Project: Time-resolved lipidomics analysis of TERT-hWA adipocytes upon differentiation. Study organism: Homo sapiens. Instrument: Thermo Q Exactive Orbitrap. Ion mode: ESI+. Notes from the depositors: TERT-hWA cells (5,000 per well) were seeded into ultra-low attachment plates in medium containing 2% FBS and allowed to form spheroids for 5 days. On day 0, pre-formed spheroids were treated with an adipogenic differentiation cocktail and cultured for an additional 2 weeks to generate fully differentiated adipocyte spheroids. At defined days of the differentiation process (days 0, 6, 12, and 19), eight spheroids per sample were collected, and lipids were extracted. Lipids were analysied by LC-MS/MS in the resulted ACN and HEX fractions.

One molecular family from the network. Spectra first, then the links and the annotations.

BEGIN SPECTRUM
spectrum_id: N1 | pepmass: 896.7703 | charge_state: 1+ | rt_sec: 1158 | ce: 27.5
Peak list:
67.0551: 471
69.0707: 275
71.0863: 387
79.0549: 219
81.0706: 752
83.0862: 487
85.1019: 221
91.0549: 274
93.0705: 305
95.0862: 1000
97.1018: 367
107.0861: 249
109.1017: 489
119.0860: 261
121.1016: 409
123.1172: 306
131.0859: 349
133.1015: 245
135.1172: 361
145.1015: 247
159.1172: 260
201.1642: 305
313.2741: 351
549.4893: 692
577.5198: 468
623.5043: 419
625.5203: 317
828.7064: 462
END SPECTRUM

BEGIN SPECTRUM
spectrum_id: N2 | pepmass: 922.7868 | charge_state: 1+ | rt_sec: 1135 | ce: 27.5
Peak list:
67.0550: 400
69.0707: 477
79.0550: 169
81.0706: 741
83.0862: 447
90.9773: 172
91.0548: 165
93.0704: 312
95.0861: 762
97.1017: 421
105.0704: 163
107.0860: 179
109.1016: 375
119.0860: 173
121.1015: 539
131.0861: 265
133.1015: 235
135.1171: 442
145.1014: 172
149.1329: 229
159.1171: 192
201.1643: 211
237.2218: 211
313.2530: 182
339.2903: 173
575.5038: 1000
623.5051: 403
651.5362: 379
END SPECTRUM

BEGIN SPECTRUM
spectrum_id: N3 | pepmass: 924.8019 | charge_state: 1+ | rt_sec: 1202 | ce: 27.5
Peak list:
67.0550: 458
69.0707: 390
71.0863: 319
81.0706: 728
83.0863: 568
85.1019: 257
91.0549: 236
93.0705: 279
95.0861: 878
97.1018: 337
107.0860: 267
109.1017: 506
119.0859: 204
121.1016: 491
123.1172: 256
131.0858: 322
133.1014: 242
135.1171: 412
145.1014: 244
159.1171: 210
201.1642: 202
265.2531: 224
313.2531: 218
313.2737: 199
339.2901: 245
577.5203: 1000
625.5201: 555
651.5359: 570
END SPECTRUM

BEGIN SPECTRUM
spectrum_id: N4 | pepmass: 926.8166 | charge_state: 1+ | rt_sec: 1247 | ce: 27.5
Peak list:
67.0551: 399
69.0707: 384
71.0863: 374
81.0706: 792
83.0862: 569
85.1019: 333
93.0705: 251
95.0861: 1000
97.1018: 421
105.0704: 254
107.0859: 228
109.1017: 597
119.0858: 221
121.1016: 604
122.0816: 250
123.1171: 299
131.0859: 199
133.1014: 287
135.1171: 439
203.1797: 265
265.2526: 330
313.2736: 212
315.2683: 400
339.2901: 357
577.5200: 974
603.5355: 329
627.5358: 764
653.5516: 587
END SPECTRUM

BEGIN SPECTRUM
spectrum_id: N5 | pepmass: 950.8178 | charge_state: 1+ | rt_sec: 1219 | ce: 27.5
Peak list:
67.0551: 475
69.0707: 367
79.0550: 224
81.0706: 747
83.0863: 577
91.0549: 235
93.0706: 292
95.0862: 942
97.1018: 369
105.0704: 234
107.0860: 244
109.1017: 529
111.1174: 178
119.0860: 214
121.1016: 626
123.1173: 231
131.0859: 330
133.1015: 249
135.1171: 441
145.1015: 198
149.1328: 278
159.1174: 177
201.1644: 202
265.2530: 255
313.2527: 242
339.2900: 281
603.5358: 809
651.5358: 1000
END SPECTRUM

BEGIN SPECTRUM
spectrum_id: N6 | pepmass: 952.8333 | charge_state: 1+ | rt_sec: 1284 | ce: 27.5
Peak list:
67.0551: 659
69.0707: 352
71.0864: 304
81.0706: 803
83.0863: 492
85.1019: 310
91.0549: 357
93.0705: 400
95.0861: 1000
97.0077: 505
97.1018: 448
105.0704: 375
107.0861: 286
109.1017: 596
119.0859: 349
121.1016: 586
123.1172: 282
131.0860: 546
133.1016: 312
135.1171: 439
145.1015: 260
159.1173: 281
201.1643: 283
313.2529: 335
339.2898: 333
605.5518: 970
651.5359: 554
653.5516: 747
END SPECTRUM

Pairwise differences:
N4 = N3 +H2 (2.0147)
N6 = N3 +C2H4 (28.0314)
N3 = N1 +C2H4 (28.0316)
N5 = N3 +C2H2 (26.0159)
N3 = N2 +H2 (2.0150)

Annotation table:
N3: triacylglycerol; TG 56:6; C59H102O6; [M+NH4]+.
N4: Composition C59H108NO6+; not identified further. Class: Glycerolipids.
N6: Lipid: TG 58:6 (C61H106O6, [M+NH4]+).
N1: Ion C57H102NO6+, likely [M+NH4]+ of C57H98O6; structure open.
N5: Lipid: TG 58:7 (C61H104O6, [M+NH4]+). Sum composition; the individual chains are not resolved.
N2: Level 3: TG 56:7 | C59H100O6 | [M+NH4]+.
